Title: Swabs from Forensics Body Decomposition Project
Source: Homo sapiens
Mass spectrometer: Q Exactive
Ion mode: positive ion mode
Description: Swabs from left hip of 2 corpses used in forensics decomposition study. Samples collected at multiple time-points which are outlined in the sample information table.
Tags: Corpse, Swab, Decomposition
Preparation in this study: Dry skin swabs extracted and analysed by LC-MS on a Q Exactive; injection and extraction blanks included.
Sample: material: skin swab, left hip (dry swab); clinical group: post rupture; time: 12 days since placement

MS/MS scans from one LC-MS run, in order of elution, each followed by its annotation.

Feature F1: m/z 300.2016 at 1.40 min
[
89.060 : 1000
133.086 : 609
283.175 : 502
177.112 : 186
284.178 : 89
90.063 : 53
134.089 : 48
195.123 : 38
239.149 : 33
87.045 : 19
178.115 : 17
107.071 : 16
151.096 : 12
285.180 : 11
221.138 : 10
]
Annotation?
C12H26O7, seen as [M+NH4]+; assigned to Hexaethylene glycol, OCCOCCOCCOCCOCCOCCO. (p = 0.94).
Structure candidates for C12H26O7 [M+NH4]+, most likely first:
  Hexaethylene glycol, OCCOCCOCCOCCOCCOCCO: 0.94
  none of these: 0.06
Annotated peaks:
  89.060: C4H9O2+ from *CCOCCO
  283.175: C12H27O7+

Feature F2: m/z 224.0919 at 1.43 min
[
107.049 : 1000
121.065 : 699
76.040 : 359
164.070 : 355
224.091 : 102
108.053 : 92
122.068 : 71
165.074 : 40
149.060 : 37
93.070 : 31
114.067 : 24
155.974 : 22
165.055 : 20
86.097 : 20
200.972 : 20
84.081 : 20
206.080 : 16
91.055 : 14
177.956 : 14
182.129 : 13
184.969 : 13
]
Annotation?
Ion formula C11H14NO4+; adduct and structure open. (p = 1.00).
Annotated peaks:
  76.040: C2H6NO2+
  107.049: C7H7O+
  121.065: C8H9O+
  164.070: C9H10NO2+
  224.091: precursor

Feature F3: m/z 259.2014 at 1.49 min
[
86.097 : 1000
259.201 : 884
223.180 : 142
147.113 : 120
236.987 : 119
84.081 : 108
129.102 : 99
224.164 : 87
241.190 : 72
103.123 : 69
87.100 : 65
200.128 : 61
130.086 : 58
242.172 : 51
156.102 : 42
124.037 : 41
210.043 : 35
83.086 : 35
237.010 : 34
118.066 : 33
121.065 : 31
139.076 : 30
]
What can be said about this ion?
Ion C13H27N2O3+, likely [M+H]+ of C13H26N2O3; structure open. (p = 0.92).
Structure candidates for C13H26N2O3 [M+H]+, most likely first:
  NCCCCCNC(=O)CCCCCCC(=O)O (in silico): 0.13
  none of these: 0.87
Annotated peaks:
  84.081: C5H10N+
  86.097: C5H12N+
  103.123: C5H15N2+
  129.102: C6H13N2O+
  130.086: C6H12NO2+
  147.113: C6H15N2O2+
  156.102: C8H14NO2+
  200.128: C10H18NO3+
  223.180: C13H23N2O+
  224.164: C13H22NO2+
  241.190: C13H25N2O2+
  259.201: precursor

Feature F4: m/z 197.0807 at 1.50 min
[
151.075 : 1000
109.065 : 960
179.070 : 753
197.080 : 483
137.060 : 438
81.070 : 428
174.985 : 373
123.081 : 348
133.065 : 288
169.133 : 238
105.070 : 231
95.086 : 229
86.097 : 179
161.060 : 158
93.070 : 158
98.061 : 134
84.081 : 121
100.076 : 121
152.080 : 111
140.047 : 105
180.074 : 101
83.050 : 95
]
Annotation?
Level 4: C10H13O4+.
Annotated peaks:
  81.070: C6H9+
  83.050: C5H7O+
  93.070: C7H9+
  95.086: C7H11+
  105.070: C8H9+
  109.065: C7H9O+
  123.081: C8H11O+
  133.065: C9H9O+
  137.060: C8H9O2+
  140.047: C7H8O3+•
  151.075: C9H11O2+
  161.060: C10H9O2+
  179.070: C10H11O3+
  197.080: precursor

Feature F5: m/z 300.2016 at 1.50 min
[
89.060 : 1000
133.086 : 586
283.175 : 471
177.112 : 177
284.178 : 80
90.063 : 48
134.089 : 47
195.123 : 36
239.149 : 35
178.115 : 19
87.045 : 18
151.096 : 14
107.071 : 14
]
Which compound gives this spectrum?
C12H26O7, seen as [M+NH4]+; assigned to Hexaethylene glycol, OCCOCCOCCOCCOCCOCCO. Class: Organooxygen compounds. (p = 0.94).
Structure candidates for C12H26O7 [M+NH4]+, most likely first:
  Hexaethylene glycol, OCCOCCOCCOCCOCCOCCO: 0.94
  none of these: 0.06
Annotated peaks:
  89.060: C4H9O2+ from *CCOCCO
  283.175: C12H27O7+
